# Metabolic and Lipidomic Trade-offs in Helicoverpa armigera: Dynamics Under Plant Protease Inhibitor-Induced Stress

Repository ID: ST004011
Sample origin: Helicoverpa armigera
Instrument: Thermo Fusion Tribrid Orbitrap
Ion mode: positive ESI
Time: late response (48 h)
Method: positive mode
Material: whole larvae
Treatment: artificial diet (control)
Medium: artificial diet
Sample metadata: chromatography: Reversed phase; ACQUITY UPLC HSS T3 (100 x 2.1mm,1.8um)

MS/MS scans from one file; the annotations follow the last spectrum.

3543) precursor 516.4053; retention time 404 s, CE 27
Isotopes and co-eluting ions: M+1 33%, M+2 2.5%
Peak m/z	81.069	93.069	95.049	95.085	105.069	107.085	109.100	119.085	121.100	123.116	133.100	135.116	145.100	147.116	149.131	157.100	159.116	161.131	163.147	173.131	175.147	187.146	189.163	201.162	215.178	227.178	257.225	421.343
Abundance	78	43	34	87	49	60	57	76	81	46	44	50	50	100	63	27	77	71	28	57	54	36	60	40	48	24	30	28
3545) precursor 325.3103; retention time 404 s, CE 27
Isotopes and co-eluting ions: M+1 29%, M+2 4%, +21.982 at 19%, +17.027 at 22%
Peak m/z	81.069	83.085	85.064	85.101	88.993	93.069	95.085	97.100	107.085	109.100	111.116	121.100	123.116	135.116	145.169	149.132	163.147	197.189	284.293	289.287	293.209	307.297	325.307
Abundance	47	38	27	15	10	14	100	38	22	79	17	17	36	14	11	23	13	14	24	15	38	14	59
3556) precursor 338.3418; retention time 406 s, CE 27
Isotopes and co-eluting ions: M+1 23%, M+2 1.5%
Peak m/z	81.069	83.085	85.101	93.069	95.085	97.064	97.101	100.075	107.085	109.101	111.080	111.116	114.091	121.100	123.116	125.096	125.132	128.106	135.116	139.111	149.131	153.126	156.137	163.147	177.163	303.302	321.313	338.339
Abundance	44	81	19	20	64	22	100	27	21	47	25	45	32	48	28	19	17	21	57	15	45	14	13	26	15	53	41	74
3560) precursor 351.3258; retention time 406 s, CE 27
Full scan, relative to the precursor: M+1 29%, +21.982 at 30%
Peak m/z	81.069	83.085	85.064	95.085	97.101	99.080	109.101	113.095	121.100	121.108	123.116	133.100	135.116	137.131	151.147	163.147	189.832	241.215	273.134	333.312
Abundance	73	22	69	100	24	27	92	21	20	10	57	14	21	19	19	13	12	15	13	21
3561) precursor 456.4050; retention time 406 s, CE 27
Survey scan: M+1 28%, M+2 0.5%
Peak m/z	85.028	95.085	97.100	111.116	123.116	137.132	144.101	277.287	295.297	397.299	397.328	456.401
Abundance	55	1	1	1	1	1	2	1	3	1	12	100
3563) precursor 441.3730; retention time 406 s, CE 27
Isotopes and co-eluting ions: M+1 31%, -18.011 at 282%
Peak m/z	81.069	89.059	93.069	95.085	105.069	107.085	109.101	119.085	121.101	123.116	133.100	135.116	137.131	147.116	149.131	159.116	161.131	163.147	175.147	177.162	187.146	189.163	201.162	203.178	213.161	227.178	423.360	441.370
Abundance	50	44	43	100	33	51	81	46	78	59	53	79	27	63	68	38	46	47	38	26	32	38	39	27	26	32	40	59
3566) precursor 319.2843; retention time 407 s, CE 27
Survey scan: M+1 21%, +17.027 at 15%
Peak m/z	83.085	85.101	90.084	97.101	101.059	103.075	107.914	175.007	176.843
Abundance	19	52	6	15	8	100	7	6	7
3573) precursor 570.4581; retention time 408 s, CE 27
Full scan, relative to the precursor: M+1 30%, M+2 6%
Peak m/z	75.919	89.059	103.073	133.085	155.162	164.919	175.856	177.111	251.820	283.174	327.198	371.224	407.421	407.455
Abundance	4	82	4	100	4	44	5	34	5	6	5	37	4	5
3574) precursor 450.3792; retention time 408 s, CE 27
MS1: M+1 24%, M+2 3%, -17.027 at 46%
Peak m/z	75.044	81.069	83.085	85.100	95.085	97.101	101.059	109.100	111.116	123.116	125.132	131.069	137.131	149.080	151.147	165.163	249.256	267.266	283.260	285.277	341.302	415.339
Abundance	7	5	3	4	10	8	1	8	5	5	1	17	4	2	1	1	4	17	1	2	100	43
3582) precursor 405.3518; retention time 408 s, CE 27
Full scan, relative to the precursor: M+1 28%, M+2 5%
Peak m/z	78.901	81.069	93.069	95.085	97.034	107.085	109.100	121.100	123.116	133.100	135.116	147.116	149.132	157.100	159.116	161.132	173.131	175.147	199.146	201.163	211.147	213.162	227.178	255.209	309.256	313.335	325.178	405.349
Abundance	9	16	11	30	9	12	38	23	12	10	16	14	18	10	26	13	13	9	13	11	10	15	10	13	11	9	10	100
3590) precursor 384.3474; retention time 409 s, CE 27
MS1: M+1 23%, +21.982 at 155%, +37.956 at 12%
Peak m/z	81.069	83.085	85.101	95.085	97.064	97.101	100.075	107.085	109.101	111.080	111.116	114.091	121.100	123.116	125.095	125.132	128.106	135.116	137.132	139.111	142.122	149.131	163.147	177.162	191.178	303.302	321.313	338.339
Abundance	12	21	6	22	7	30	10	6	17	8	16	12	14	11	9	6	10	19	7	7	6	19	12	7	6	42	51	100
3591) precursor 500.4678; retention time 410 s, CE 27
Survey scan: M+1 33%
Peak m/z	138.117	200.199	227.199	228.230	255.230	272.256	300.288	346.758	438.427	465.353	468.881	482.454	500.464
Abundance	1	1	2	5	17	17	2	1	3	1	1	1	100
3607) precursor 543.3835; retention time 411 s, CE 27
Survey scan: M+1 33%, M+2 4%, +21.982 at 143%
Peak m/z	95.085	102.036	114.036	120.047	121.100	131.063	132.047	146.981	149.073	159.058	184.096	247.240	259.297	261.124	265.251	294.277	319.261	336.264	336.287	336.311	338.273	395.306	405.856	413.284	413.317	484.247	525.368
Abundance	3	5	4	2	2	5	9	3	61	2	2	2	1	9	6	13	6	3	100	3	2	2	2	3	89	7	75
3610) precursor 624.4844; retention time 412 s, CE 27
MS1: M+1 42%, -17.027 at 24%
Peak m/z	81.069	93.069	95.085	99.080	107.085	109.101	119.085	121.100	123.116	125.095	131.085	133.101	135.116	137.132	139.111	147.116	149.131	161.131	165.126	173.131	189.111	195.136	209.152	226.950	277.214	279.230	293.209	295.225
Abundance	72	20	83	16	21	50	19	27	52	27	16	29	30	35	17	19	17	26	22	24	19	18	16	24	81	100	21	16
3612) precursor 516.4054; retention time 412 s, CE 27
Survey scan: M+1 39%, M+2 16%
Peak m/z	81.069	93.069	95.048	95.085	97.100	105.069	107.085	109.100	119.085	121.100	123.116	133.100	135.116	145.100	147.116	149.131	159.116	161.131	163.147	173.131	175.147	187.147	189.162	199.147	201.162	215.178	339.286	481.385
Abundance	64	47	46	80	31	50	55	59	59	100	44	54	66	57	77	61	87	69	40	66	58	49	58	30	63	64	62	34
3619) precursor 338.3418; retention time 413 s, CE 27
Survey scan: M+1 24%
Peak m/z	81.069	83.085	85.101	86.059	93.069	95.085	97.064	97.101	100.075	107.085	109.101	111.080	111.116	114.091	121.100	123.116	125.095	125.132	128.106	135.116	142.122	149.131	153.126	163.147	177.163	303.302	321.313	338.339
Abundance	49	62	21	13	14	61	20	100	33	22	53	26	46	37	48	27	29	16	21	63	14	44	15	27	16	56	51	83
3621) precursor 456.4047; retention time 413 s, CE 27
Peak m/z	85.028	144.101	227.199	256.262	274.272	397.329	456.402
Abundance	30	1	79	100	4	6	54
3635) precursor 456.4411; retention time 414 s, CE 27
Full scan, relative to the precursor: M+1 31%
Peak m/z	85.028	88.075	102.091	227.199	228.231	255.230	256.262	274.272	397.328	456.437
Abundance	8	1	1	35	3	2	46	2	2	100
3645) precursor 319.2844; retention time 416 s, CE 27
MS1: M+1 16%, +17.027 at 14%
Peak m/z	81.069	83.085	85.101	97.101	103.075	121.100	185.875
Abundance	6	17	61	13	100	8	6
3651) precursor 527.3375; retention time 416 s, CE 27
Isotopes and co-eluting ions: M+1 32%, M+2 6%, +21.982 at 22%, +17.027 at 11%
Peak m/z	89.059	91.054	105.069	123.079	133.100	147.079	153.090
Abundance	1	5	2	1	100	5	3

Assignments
3543 (516.4053): C32H54NO4+; most likely C32H50O4 as [M+NH4]+. No structure assigned.
Fragment ions: m/z 81.069 C6H9+; m/z 93.069 C7H9+; m/z 95.049 C6H7O+; m/z 95.085 C7H11+; m/z 105.069 C8H9+; m/z 107.085 C8H11+; m/z 109.100 C8H13+; m/z 119.085 C9H11+; m/z 121.100 C9H13+; m/z 123.116 C9H15+; m/z 133.100 C10H13+; m/z 135.116 C10H15+; m/z 145.100 C11H13+; m/z 147.116 C11H15+; m/z 149.131 C11H17+; m/z 157.100 C12H13+; m/z 159.116 C12H15+; m/z 161.131 C12H17+; m/z 163.147 C12H19+; m/z 173.131 C13H17+; m/z 175.147 C13H19+; m/z 187.146 C14H19+; m/z 189.163 C14H21+; m/z 201.162 C15H21+; m/z 215.178 C16H23+; m/z 227.178 C17H23+; m/z 257.225 C19H29+; m/z 421.343 C30H45O+ (C2H9NO3 lost)
3545 (325.3103): The ion is C21H41O2+.
Fragment ions: m/z 81.069 C6H9+; m/z 83.085 C6H11+; m/z 85.064 C5H9O+; m/z 85.101 C6H13+; m/z 93.069 C7H9+; m/z 95.085 C7H11+; m/z 97.100 C7H13+; m/z 107.085 C8H11+; m/z 109.100 C8H13+; m/z 111.116 C8H15+; m/z 121.100 C9H13+; m/z 123.116 C9H15+; m/z 135.116 C10H15+; m/z 149.132 C11H17+; m/z 163.147 C12H19+; m/z 197.189 C13H25O+; m/z 289.287 C21H37+ (2 H2O lost); m/z 307.297 C21H39O+ (H2O lost); m/z 325.307 C21H41O2+ (precursor)
3556 (338.3418): The ion is C22H44NO+. Likely class: Fatty Acyls. May be an in-source fragment.
Fragment ions: m/z 81.069 C6H9+; m/z 83.085 C6H11+; m/z 85.101 C6H13+; m/z 93.069 C7H9+; m/z 95.085 C7H11+; m/z 97.064 C6H9O+; m/z 97.101 C7H13+; m/z 100.075 C5H10NO+; m/z 107.085 C8H11+; m/z 109.101 C8H13+; m/z 111.080 C7H11O+; m/z 111.116 C8H15+; m/z 114.091 C6H12NO+; m/z 121.100 C9H13+; m/z 123.116 C9H15+; m/z 125.096 C8H13O+; m/z 125.132 C9H17+; m/z 128.106 C7H14NO+; m/z 135.116 C10H15+; m/z 139.111 C9H15O+; m/z 149.131 C11H17+; m/z 153.126 C10H17O+; m/z 156.137 C9H18NO+; m/z 163.147 C12H19+; m/z 177.163 C13H21+; m/z 303.302 C22H39+ (H2O + NH3 lost); m/z 321.313 C22H41O+ (NH3 lost); m/z 338.339 C22H44NO+ (precursor)
3560 (351.3258): Tentative composition C23H43O2+.
Fragment ions: m/z 81.069 C6H9+; m/z 83.085 C6H11+; m/z 85.064 C5H9O+; m/z 95.085 C7H11+; m/z 97.101 C7H13+; m/z 99.080 C6H11O+; m/z 109.101 C8H13+; m/z 113.095 C7H13O+; m/z 121.100 C9H13+; m/z 123.116 C9H15+; m/z 133.100 C10H13+; m/z 135.116 C10H15+; m/z 137.131 C10H17+; m/z 151.147 C11H19+; m/z 163.147 C12H19+; m/z 241.215 C15H29O2+
3561 (456.4050): acylcarnitine; CAR 20:0; C27H53NO4; [M+H]+. The spectrum gives chain length, not branching or attachment site.
Fragment ions: m/z 85.028 C4H5O2+; m/z 295.297 C20H39O+; m/z 397.328 C24H45O4+ (C3H9N lost); m/z 456.401 C27H54NO4+ (precursor)
3563 (441.3730): The ion is C30H49O2+. Likely class: Prenol lipids.
Structure candidates for C30H48O2 [M+H]+, most likely first: 0.08 allobetulone, CC1(C)CCC23CCC4(C)C(CCC5C6(C)CCC(=O)C(C)(C)C6CCC54C)C2C1OC3; 0.04 Betulinaldehyde, C=C(C)C1CCC2(C=O)CCC3(C)C(CCC4C5(C)CCC(O)C(C)(C)C5CCC43C)C12; 0.04 CC1(C)CCC23CCC4(C)C(CCC5C6(C)C(=O)CCC(C)(C)C6CCC54C)C2C1OC3; 0.03 C=C(C=O)C1CCC2(C)CCC3(C)C(CCC4C5(C)CCC(O)C(C)(C)C5CCC43C)C12; 0.81 none of these
Fragment ions: m/z 81.069 C6H9+; m/z 93.069 C7H9+; m/z 95.085 C7H11+; m/z 105.069 C8H9+; m/z 107.085 C8H11+; m/z 109.101 C8H13+; m/z 119.085 C9H11+; m/z 121.101 C9H13+; m/z 123.116 C9H15+; m/z 133.100 C10H13+; m/z 135.116 C10H15+; m/z 137.131 C10H17+; m/z 147.116 C11H15+; m/z 149.131 C11H17+; m/z 159.116 C12H15+; m/z 161.131 C12H17+; m/z 163.147 C12H19+; m/z 175.147 C13H19+; m/z 177.162 C13H21+; m/z 187.146 C14H19+; m/z 189.163 C14H21+; m/z 201.162 C15H21+; m/z 203.178 C15H23+; m/z 227.178 C17H23+; m/z 423.360 C30H47O+ (H2O lost); m/z 441.370 C30H49O2+ (precursor)
3566 (319.2843): C18H39O4+; most likely C18H38O4 as [M+H]+. No structure assigned. Likely class: Organooxygen compounds.
Structure candidates for C18H38O4 [M+H]+, most likely first: 0.11 1-[2-[2-(2-methoxyethoxy)ethoxy]ethoxy]undecane, CCCCCCCCCCCOCCOCCOCCOC; 0.89 none of these
Fragment ions: m/z 83.085 C6H11+; m/z 85.101 C6H13+; m/z 97.101 C7H13+; m/z 101.059 C5H9O2+; m/z 103.075 C5H11O2+
3573 (570.4581): C29H64NO9+; most likely C29H60O9 as [M+NH4]+. No structure assigned. Likely class: Organooxygen compounds.
Structure candidates for C29H60O9 [M+NH4]+, most likely first: 0.26 CCCCCCCCCCCC(C)OCCOCCOCCOCCOCCOCCOCCOCCO; 0.14 CCCCCCCCCCCCCOCCOCCOCCOCCOCCOCCOCCOCCO; 0.04 CCCCCCCCCCC(CC)OCCOCCOCCOCCOCCOCCOCCOCCO (in silico); 0.03 CCCCCCC(CCCCCC)OCCOCCOCCOCCOCCOCCOCCOCCO (in silico); 0.53 none of these
Fragment ions: m/z 89.059 C4H9O2+; m/z 133.085 C6H13O3+; m/z 177.111 C8H17O4+; m/z 283.174 C12H27O7+; m/z 327.198 C14H31O8+; m/z 371.224 C16H35O9+; m/z 407.421 C28H55O+
3574 (450.3792): C24H52NO6+; most likely C24H48O6 as [M+NH4]+. No structure assigned. Likely class: Glycerolipids.
Structure candidates for C24H48O6 [M+NH4]+, most likely first: 0.49 3-(2,3-Dihydroxypropoxy)-2-hydroxypropyl stearate, CCCCCCCCCCCCCCCCCC(=O)OCC(O)COCC(O)CO; 0.09 CCCCCCCCCCCCCCCCCC(=O)OC(CO)COCC(O)CO; 0.07 CC(C)CCCCCCCCCCCCCCC(=O)OCC(O)COCC(O)CO; 0.04 [2-(2,3-dihydroxypropoxy)-3-hydroxypropyl] octadecanoate, CCCCCCCCCCCCCCCCCC(=O)OCC(CO)OCC(O)CO; 0.31 none of these
Fragment ions: m/z 75.044 C3H7O2+; m/z 81.069 C6H9+; m/z 95.085 C7H11+; m/z 97.101 C7H13+; m/z 109.100 C8H13+; m/z 111.116 C8H15+; m/z 123.116 C9H15+; m/z 131.069 C6H11O3+; m/z 137.131 C10H17+; m/z 341.302 C21H41O3+; m/z 415.339 C24H47O5+ (H2O + NH3 lost)
3582 (405.3518): Tentative composition C30H45+.
Fragment ions: m/z 81.069 C6H9+; m/z 93.069 C7H9+; m/z 95.085 C7H11+; m/z 107.085 C8H11+; m/z 109.100 C8H13+; m/z 121.100 C9H13+; m/z 123.116 C9H15+; m/z 133.100 C10H13+; m/z 135.116 C10H15+; m/z 147.116 C11H15+; m/z 149.132 C11H17+; m/z 157.100 C12H13+; m/z 159.116 C12H15+; m/z 161.132 C12H17+; m/z 173.131 C13H17+; m/z 175.147 C13H19+; m/z 199.146 C15H19+; m/z 201.163 C15H21+; m/z 211.147 C16H19+; m/z 213.162 C16H21+; m/z 227.178 C17H23+; m/z 255.209 C19H27+; m/z 309.256 C23H33+ (C7H12 lost); m/z 405.349 C30H45+ (precursor)
3590 (384.3474): C23H46NO3+; most likely C23H45NO3 as [M+H]+. No structure assigned.
Structure candidates for C23H45NO3 [M+H]+, most likely first: 0.13 23-amino-23-oxotricosanoic acid, NC(=O)CCCCCCCCCCCCCCCCCCCCCC(=O)O; 0.87 none of these
Fragment ions: m/z 81.069 C6H9+; m/z 83.085 C6H11+; m/z 85.101 C6H13+; m/z 95.085 C7H11+; m/z 97.064 C6H9O+; m/z 97.101 C7H13+; m/z 100.075 C5H10NO+; m/z 107.085 C8H11+; m/z 109.101 C8H13+; m/z 111.080 C7H11O+; m/z 111.116 C8H15+; m/z 114.091 C6H12NO+; m/z 121.100 C9H13+; m/z 123.116 C9H15+; m/z 125.095 C8H13O+; m/z 125.132 C9H17+; m/z 128.106 C7H14NO+; m/z 135.116 C10H15+; m/z 137.132 C10H17+; m/z 139.111 C9H15O+; m/z 142.122 C8H16NO+; m/z 149.131 C11H17+; m/z 163.147 C12H19+; m/z 177.162 C13H21+; m/z 191.178 C14H23+; m/z 303.302 C22H39+ (CH7NO3 lost); m/z 321.313 C22H41O+ (CH5NO2 lost); m/z 338.339 C22H44NO+ (CH2O2 lost)
3591 (500.4678): Tentative composition C30H62NO4+.
Fragment ions: m/z 200.199 C12H26NO+; m/z 227.199 C14H27O2+; m/z 255.230 C16H31O2+; m/z 272.256 C16H34NO2+; m/z 300.288 C18H38NO2+; m/z 438.427 C28H56NO2+ (C2H6O2 lost); m/z 482.454 C30H60NO3+ (H2O lost); m/z 500.464 C30H62NO4+ (precursor)
3607 (543.3835): C29H55N2O5S+; most likely C29H54N2O5S as [M+H]+. No structure assigned. Likely class: Fatty Acyls.
Structure candidates for C29H54N2O5S [M+H]+, most likely first: 0.17 CCCCCCCCC=CCCCCCCCC(=O)SCCNC(=O)CCNC(=O)C(O)C(C)(C)CO (in silico); 0.83 none of these
Fragment ions: m/z 102.036 C4H8NS+; m/z 114.036 C5H8NS+; m/z 131.063 C5H11N2S+; m/z 132.047 C5H10NOS+; m/z 149.073 C5H13N2OS+; m/z 261.124 C11H21N2O3S+; m/z 265.251 C18H33O+; m/z 294.277 C19H36NO+; m/z 319.261 C21H35O2+; m/z 336.287 C21H38NO2+; m/z 413.317 C23H45N2O2S+; m/z 525.368 C29H53N2O4S+ (H2O lost)
3610 (624.4844): Tentative composition C36H66NO7+.
Structure candidates for C36H62O7 [M+NH4]+, most likely first: 0.12 CCCCCC1OC1CC=CCCCCCCCC(=O)OOOC(=O)CCCCCCCC=CCC1OC1CCCCC (in silico); 0.88 none of these
Fragment ions: m/z 81.069 C6H9+; m/z 93.069 C7H9+; m/z 95.085 C7H11+; m/z 99.080 C6H11O+; m/z 107.085 C8H11+; m/z 109.101 C8H13+; m/z 119.085 C9H11+; m/z 121.100 C9H13+; m/z 123.116 C9H15+; m/z 125.095 C8H13O+; m/z 131.085 C10H11+; m/z 133.101 C10H13+; m/z 135.116 C10H15+; m/z 137.132 C10H17+; m/z 139.111 C9H15O+; m/z 147.116 C11H15+; m/z 149.131 C11H17+; m/z 161.131 C12H17+; m/z 165.126 C11H17O+; m/z 173.131 C13H17+; m/z 189.111 C9H17O4+; m/z 195.136 C12H19O2+; m/z 209.152 C13H21O2+; m/z 277.214 C18H29O2+; m/z 279.230 C18H31O2+; m/z 293.209 C18H29O3+; m/z 295.225 C18H31O3+
3612 (516.4054): Level 3: related to the [M+NH4]+ ion of Zizyberanalic acid, C=C(C)C1CCC2(C(=O)O)CCC3(C)C(CCC4C5(C)C(C=O)C(O)C(C)(C)C5CCC43C)C12, with +C2H4 (+28.0313 Da). Formula C32H50O4, [M+NH4]+. The scaffold is a hypothesis.
Fragment ions: m/z 81.069 C6H9+; m/z 93.069 C7H9+; m/z 95.048 C6H7O+; m/z 95.085 C7H11+; m/z 97.100 C7H13+; m/z 105.069 C8H9+; m/z 107.085 C8H11+; m/z 109.100 C8H13+; m/z 119.085 C9H11+; m/z 121.100 C9H13+; m/z 123.116 C9H15+; m/z 133.100 C10H13+; m/z 135.116 C10H15+; m/z 145.100 C11H13+; m/z 147.116 C11H15+; m/z 149.131 C11H17+; m/z 159.116 C12H15+; m/z 161.131 C12H17+; m/z 163.147 C12H19+; m/z 173.131 C13H17+; m/z 175.147 C13H19+; m/z 187.147 C14H19+; m/z 189.162 C14H21+; m/z 199.147 C15H19+; m/z 201.162 C15H21+; m/z 215.178 C16H23+
3619 (338.3418): The ion is C22H44NO+. Likely class: Fatty Acyls. May be an in-source fragment.
Fragment ions: m/z 81.069 C6H9+; m/z 83.085 C6H11+; m/z 85.101 C6H13+; m/z 86.059 C4H8NO+; m/z 93.069 C7H9+; m/z 95.085 C7H11+; m/z 97.064 C6H9O+; m/z 97.101 C7H13+; m/z 100.075 C5H10NO+; m/z 107.085 C8H11+; m/z 109.101 C8H13+; m/z 111.080 C7H11O+; m/z 111.116 C8H15+; m/z 114.091 C6H12NO+; m/z 121.100 C9H13+; m/z 123.116 C9H15+; m/z 125.095 C8H13O+; m/z 125.132 C9H17+; m/z 128.106 C7H14NO+; m/z 135.116 C10H15+; m/z 142.122 C8H16NO+; m/z 149.131 C11H17+; m/z 153.126 C10H17O+; m/z 163.147 C12H19+; m/z 177.163 C13H21+; m/z 303.302 C22H39+ (H2O + NH3 lost); m/z 321.313 C22H41O+ (NH3 lost); m/z 338.339 C22H44NO+ (precursor)
3621 (456.4047): The ion is C27H54NO4+. Likely class: Fatty Acyls.
Fragment ions: m/z 85.028 C4H5O2+; m/z 227.199 C14H27O2+; m/z 256.262 C16H34NO+; m/z 274.272 C16H36NO2+; m/z 397.329 C24H45O4+ (C3H9N lost); m/z 456.402 C27H54NO4+ (precursor)
3635 (456.4411): Tentative composition C28H58NO3+.
Fragment ions: m/z 85.028 C4H5O2+; m/z 227.199 C14H27O2+; m/z 228.231 C14H30NO+; m/z 255.230 C16H31O2+; m/z 256.262 C16H34NO+; m/z 456.437 C28H58NO3+ (precursor)
3645 (319.2844): C18H39O4+; most likely C18H38O4 as [M+H]+. No structure assigned. Likely class: Organooxygen compounds.
Structure candidates for C18H38O4 [M+H]+, most likely first: 0.11 1-[2-[2-(2-methoxyethoxy)ethoxy]ethoxy]undecane, CCCCCCCCCCCOCCOCCOCCOC; 0.89 none of these
Fragment ions: m/z 81.069 C6H9+; m/z 83.085 C6H11+; m/z 85.101 C6H13+; m/z 97.101 C7H13+; m/z 103.075 C5H11O2+; m/z 121.100 C9H13+
3651 (527.3375): C32H47O6+; most likely C32H46O6 as [M+H]+. No structure assigned.
Fragment ions: m/z 91.054 C7H7+; m/z 133.100 C10H13+; m/z 147.079 C10H11O+
